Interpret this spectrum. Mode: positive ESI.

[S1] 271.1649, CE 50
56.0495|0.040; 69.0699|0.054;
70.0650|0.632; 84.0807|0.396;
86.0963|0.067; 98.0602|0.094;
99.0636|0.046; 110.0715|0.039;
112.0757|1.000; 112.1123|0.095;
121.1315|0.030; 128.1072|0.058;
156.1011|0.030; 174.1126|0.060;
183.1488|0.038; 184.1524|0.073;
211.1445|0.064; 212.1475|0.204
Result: Ion C13H23N2O4+, likely [M+H]+ of C13H22N2O4; structure open. RT = 2.3 min.
Annotated peaks: 56.0495 = C3H6N+; 69.0699 = C5H9+; 70.0650 = C4H8N+; 84.0807 = C5H10N+; 86.0963 = C5H12N+; 98.0602 = C5H8NO+; 112.0757 = C6H10NO+; 112.1123 = C7H14N+; 128.1072 = C7H14NO+; 174.1126 = C8H16NO3+; 211.1445 = C11H19N2O2+

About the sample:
Species: Escherichia coli
Instrument: Thermo Orbitrap Exploris 240
Run details: strain: clinical isolate; material: culture supernatant; dose: 4x MIC; time: 4 h
Project: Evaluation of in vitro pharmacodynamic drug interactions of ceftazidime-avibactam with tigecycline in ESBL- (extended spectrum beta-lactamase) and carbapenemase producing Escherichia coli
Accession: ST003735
